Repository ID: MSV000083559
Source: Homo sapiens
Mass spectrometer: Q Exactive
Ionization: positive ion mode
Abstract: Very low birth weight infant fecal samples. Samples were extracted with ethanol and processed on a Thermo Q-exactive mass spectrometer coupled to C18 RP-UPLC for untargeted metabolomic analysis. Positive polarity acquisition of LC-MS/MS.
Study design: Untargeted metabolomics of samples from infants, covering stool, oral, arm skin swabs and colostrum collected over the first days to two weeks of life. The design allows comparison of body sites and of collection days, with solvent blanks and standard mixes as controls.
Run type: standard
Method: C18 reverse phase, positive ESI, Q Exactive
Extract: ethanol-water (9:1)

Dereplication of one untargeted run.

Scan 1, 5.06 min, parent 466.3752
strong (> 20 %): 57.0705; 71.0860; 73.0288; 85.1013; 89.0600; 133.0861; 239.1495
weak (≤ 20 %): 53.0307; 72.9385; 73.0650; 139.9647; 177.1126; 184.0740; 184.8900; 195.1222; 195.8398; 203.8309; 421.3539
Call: Likely formula C24H48O7 ([M+NH4]+, ion C24H52NO7+). Class: Carboxylic acids and derivatives. Confidence 0.90.
Annotated peaks: 421.3539 = C23H49O6+ (loss of CH3NO); 239.1495 = C10H23O6+; 85.1013 = C6H13+; 73.0288 = C3H5O2+; 71.0860 = C5H11+; 57.0705 = C4H9+
Ranked candidates for C24H48O7 [M+NH4]+: CCCCCCCCCCCCCC(=O)OCCOCCOCCOCCOCCO (0.07); CCCCCCCCCCCCCOCCOCCOCCOCCOCCOC=O (in silico) (0.07); CCCCCCCCCCCCOCCOCCOCCOCCOCCOC(C)=O (0.04); something else (0.82)

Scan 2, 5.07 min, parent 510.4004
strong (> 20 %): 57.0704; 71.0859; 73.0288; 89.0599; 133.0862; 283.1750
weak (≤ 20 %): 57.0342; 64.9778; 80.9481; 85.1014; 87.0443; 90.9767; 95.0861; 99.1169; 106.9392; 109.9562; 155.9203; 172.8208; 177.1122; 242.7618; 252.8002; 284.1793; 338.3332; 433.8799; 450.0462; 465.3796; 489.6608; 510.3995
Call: Likely formula C26H52O8 ([M+NH4]+, ion C26H56NO8+). Confidence 0.98.
Annotated peaks: 510.3995 = C26H56NO8+ precursor; 465.3796 = C25H53O7+ (loss of CH3NO); 283.1750 = C12H27O7+; 177.1122 = C8H17O4+; 133.0862 = C6H13O3+; 89.0599 = C4H9O2+; 85.1014 = C6H13+; 73.0288 = C3H5O2+; 71.0859 = C5H11+; 57.0704 = C4H9+
Ranked candidates for C26H52O8 [M+NH4]+: CCCCCCCCCCCCCOCCOCCOCCOCCOCCOCCOC=O (in silico) (0.05); CCCCCCCCCCCCCC(=O)OCCOCCOCCOCCOCCOCCO (0.05); something else (0.90)

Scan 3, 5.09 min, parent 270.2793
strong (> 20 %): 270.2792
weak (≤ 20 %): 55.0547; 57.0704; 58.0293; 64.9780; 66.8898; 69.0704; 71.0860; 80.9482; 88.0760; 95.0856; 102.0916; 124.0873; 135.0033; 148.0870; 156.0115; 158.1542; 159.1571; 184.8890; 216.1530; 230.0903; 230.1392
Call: Likely formula C17H35NO ([M+H]+, ion C17H36NO+). Confidence 0.95.
Annotated peaks: 270.2792 = C17H36NO+ precursor; 158.1542 = C9H20NO+ (loss of C8H16); 102.0916 = C5H12NO+ (loss of C12H24); 95.0856 = C7H11+ (loss of C10H25NO); 88.0760 = C4H10NO+ (loss of C13H26); 71.0860 = C5H11+ (loss of C12H25NO); 69.0704 = C5H9+; 58.0293 = C2H4NO+; 57.0704 = C4H9+
Ranked candidates for C17H35NO [M+H]+: N,N-bis(2-ethylhexyl)formamide, CCCCC(CC)CN(C=O)CC(CC)CCCC (0.24); N-octylnonanamide, CCCCCCCCNC(=O)CCCCCCCC (0.06); N,N-dioctylformamide, CCCCCCCCN(C=O)CCCCCCCC (0.04); something else (0.66)

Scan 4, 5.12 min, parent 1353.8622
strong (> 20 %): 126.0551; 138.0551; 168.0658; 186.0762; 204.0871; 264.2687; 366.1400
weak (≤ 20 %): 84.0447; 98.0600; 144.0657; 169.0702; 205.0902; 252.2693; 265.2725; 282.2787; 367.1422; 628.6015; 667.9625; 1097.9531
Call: Unassigned.

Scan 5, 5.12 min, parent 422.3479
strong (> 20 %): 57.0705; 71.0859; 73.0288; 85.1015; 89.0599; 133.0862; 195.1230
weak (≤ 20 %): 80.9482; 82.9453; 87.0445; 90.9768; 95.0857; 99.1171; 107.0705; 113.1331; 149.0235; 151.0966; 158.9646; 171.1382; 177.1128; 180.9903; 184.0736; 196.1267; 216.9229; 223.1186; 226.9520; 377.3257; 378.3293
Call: Likely formula C22H44O6 ([M+NH4]+, ion C22H48NO6+). Class: Carboxylic acids and derivatives. Confidence 0.93.
Annotated peaks: 377.3257 = C21H45O5+ (loss of CH3NO); 223.1186 = C9H19O6+ (loss of C13H29N); 195.1230 = C8H19O5+; 151.0966 = C6H15O4+; 107.0705 = C4H11O3+; 95.0857 = C7H11+; 85.1015 = C6H13+; 73.0288 = C3H5O2+; 71.0859 = C5H11+; 57.0705 = C4H9+

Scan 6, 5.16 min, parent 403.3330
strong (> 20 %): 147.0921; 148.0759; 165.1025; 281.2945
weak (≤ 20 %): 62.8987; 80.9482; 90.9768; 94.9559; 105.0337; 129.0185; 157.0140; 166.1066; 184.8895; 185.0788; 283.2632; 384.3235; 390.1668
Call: Likely formula C25H42N2O2 ([M+H]+, ion C25H43N2O2+). Confidence 0.96.
Annotated peaks: 283.2632 = C18H35O2+ (loss of C7H8N2); 281.2945 = C18H37N2+ (loss of C7H6O2); 165.1025 = C9H13N2O+; 148.0759 = C9H10NO+; 147.0921 = C9H11N2+; 105.0337 = C7H5O+

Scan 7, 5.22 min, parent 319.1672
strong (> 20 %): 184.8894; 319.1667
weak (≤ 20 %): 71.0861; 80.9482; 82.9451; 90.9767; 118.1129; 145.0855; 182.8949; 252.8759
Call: Not annotated.

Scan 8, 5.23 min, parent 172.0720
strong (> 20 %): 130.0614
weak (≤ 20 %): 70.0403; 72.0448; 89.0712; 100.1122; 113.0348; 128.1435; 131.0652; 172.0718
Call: Likely formula C6H9N3O3 ([M+H]+, ion C6H10N3O3+). Confidence 0.92.
Annotated peaks: 172.0718 = C6H10N3O3+ precursor; 130.0614 = C4H8N3O2+ (loss of C2H2O); 89.0712 = C3H9N2O+ (loss of C3HNO2); 72.0448 = C3H6NO+ (loss of C3H4N2O2)
Ranked candidates for C6H9N3O3 [M+H]+: 1-[2-(nitromethylidene)imidazolidin-1-yl]ethanone, CC(=O)N1CCNC1=C[N+](=O)[O-] (0.11); something else (0.89)

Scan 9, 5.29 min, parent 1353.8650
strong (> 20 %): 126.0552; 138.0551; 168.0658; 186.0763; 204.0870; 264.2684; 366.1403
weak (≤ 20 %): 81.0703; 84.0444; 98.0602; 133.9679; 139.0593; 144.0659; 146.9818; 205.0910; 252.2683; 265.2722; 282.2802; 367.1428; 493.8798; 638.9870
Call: No annotation.

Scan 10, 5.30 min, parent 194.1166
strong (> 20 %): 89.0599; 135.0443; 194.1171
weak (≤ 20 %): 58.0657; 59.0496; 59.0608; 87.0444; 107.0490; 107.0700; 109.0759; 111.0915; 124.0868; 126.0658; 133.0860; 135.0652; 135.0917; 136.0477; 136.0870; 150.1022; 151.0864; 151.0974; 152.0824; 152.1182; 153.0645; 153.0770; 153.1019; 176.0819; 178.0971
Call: The ion is C11H16NO2+. Confidence 1.00.
Annotated peaks: 194.1171 = C11H16NO2+ precursor; 152.0824 = C9H12O2+•; 135.0443 = C8H7O2+ (loss of C3H9N); 107.0490 = C7H7O+ (loss of C4H9NO); 87.0444 = C4H7O2+ (loss of C7H9N); 59.0496 = C3H7O+ (loss of C8H9NO); 58.0657 = C3H8N+ (loss of C8H8O2)
Ranked candidates for C11H16NO2 [M]+: (4-carboxyphenyl)methyl-trimethylazanium, C[N+](C)(C)Cc1ccc(C(=O)O)cc1 (0.23); something else (0.77)

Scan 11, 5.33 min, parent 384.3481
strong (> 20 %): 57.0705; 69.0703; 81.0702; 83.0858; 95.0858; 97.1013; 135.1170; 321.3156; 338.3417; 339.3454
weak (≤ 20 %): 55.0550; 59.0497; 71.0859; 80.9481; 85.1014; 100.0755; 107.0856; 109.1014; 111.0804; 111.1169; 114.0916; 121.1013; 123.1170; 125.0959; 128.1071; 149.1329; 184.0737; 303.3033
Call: Likely formula C23H45NO3 ([M+H]+, ion C23H46NO3+). Confidence 0.98.
Annotated peaks: 338.3417 = C22H44NO+ (loss of CH2O2); 321.3156 = C22H41O+ (loss of CH5NO2); 303.3033 = C22H39+ (loss of CH7NO3); 149.1329 = C11H17+; 135.1170 = C10H15+; 128.1071 = C7H14NO+; 125.0959 = C8H13O+; 123.1170 = C9H15+; 121.1013 = C9H13+; 114.0916 = C6H12NO+; 111.1169 = C8H15+; 111.0804 = C7H11O+; 109.1014 = C8H13+; 107.0856 = C8H11+; 100.0755 = C5H10NO+; 97.1013 = C7H13+; 95.0858 = C7H11+; 85.1014 = C6H13+; 83.0858 = C6H11+; 81.0702 = C6H9+; 71.0859 = C5H11+; 69.0703 = C5H9+; 59.0497 = C3H7O+; 57.0705 = C4H9+; 55.0550 = C4H7+

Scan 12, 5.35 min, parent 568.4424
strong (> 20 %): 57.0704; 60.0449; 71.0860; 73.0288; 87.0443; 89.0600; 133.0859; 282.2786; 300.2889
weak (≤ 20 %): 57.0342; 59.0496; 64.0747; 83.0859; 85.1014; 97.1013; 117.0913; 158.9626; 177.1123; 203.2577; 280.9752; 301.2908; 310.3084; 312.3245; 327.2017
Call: The ion is C29H62NO9+. Confidence 0.93.
Annotated peaks: 327.2017 = C14H31O8+; 312.3245 = C20H42NO+; 300.2889 = C18H38NO2+; 282.2786 = C18H36NO+; 177.1123 = C8H17O4+; 133.0859 = C6H13O3+; 117.0913 = C6H13O2+; 97.1013 = C7H13+; 89.0600 = C4H9O2+; 87.0443 = C4H7O2+; 85.1014 = C6H13+; 83.0859 = C6H11+; 73.0288 = C3H5O2+; 71.0860 = C5H11+; 60.0449 = C2H6NO+; 59.0496 = C3H7O+; 57.0704 = C4H9+; 57.0342 = C3H5O+
